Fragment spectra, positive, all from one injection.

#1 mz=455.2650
123.0919 : 2
134.0963 : 2
135.0917 : 4 (C8H11N2+)
151.0865 : 2
163.0866 : 7 (C9H11N2O+)
165.1023 : 13 (C9H13N2O+)
178.0860 : 4 (C10H12NO2+)
270.1599 : 2
271.1440 : 11 (C16H19N2O2+)
288.1707 : 17 (C16H22N3O2+)
312.1715 : 3
330.1813 : 100 (C18H24N3O3+)
455.2651 : 29 (C25H35N4O4+ precursor)
Call: Composition C25H35N4O4+; not identified further. It comes off at 3.7 min.

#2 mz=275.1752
55.0548 : 5 (C4H7+)
83.0856 : 10 (C6H11+)
84.0809 : 6 (C5H10N+)
108.0808 : 10 (C7H10N+)
126.0914 : 11 (C7H12NO+)
136.1120 : 9 (C9H14N+)
146.0601 : 6 (C9H8NO+)
150.0914 : 100 (C9H12NO+)
159.0918 : 13 (C10H11N2+)
187.1114 : 5 (C13H15O+)
188.0706 : 25 (C11H10NO2+)
205.0973 : 8 (C11H13N2O2+)
228.1254 : 7
229.1225 : 6 (C15H17O2+)
233.1648 : 7 (C14H21N2O+)
257.1178 : 6
257.1653 : 17 (C16H21N2O+)
275.1749 : 28 (C16H23N2O2+ precursor)
Call: Ion formula probably C16H23N2O2+. It comes off at 3.7 min.

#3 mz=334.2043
81.0700 : 15 (C6H9+)
95.0856 : 21 (C7H11+)
119.0856 : 14 (C9H11+)
133.1011 : 16 (C10H13+)
135.1168 : 17 (C10H15+)
137.1325 : 13 (C10H17+)
165.1638 : 12 (C12H21+)
175.1481 : 73 (C13H19+)
193.1587 : 100 (C13H21O+)
197.0993 : 14
203.1431 : 11 (C14H19O+)
211.1693 : 28 (C13H23O2+)
215.1101 : 19 (C11H19O2S+)
221.1538 : 44 (C14H21O2+)
243.1415 : 19 (C13H23O2S+)
271.1364 : 67 (C14H23O3S+)
317.1783 : 32 (C16H29O4S+)
334.2066 : 12 (C16H32NO4S+ precursor)
Call: Likely formula C16H28O4S ([M+NH4]+, ion C16H32NO4S+). It comes off at 3.8 min.

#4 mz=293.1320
83.0856 : 4 (C6H11+)
108.0807 : 38 (C7H10N+)
126.0914 : 6 (C7H12NO+)
136.0757 : 15 (C8H10NO+)
150.0913 : 15 (C9H12NO+)
168.1019 : 100 (C9H14NO2+)
275.1754 : 4
293.1326 : 3 (C15H21N2O2S+ precursor)
Call: Ion formula probably C15H21N2O2S+. It comes off at 3.9 min.

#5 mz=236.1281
71.0494 : 5 (C4H7O+ (piece *C(=O)CCC))
107.0854 : 2
120.0808 : 100 (C8H10N+ phenylalanine immonium)
166.0863 : 48 (C9H12NO2+ (piece *NC(Cc1ccccc1)C(=O)O))
190.1231 : 2 (C12H16NO+)
231.0608 : 13
236.1286 : 3 (C13H18NO3+ precursor)
Call: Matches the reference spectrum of Phe-C4:0. Formula C13H17NO3, ion [M+H]+, structure CCCC(=O)NC(Cc1ccccc1)C(=O)O. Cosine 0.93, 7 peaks. It comes off at 3.7 min.

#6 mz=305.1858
83.0856 : 3
95.0855 : 5 (C7H11+)
108.0808 : 5 (C7H10N+)
120.0808 : 3
124.0757 : 6 (C7H10NO+)
126.0914 : 4
138.0914 : 12 (C8H12NO+)
166.0863 : 16 (C9H12NO2+)
168.1019 : 3
180.1019 : 100 (C10H14NO2+)
245.1650 : 11 (C15H21N2O+)
305.1852 : 6 (C17H25N2O3+ precursor)
Call: Composition C17H25N2O3+; not identified further. It comes off at 3.6 min.

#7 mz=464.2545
83.0857 : 12 (C6H11+)
94.0652 : 36 (C6H8N+)
118.0651 : 8 (C8H8N+)
126.0912 : 11 (C7H12NO+)
136.0757 : 9 (C8H10NO+)
140.0706 : 8 (C7H10NO2+)
144.0809 : 9 (C10H10N+)
148.0756 : 29 (C9H10NO+)
149.0793 : 7
154.0862 : 12 (C8H12NO2+)
160.0757 : 26 (C10H10NO+)
172.0759 : 14 (C11H10NO+)
200.0917 : 68 (C9H14NO4+)
201.0951 : 15
245.1649 : 11 (C15H21N2O+)
321.1599 : 15 (C20H21N2O2+)
339.1704 : 100 (C20H23N2O3+)
464.2612 : 26
Call: Likely formula C27H33N3O4 ([M+H]+, ion C27H34N3O4+). It comes off at 3.7 min.

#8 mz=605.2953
94.0652 : 24 (C6H8N+)
134.0963 : 8 (C9H12N+)
148.0756 : 49 (C9H10NO+)
154.0862 : 20 (C8H12NO2+)
198.0759 : 35 (C9H12NO4+)
200.0915 : 37 (C9H14NO4+)
241.1337 : 12 (C15H17N2O+)
243.1491 : 44 (C15H19N2O+)
253.1336 : 11 (C16H17N2O+)
255.1490 : 93 (C16H19N2O+)
256.1564 : 14 (C16H20N2O+•)
259.1434 : 15 (C15H19N2O2+)
271.1443 : 19 (C16H19N2O2+)
299.1395 : 18 (C17H19N2O3+)
301.1553 : 16 (C17H21N2O3+)
345.1445 : 100 (C18H21N2O5+)
406.2123 : 21 (C24H28N3O3+)
466.2332 : 10 (C26H32N3O5+)
Call: Likely formula C33H40N4O7 ([M+H]+, ion C33H41N4O7+). Likely class: Tetrapyrroles and derivatives. It comes off at 3.9 min.

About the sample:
Source given for the study: environmental samples
Instrument: Q Exactive
Sample: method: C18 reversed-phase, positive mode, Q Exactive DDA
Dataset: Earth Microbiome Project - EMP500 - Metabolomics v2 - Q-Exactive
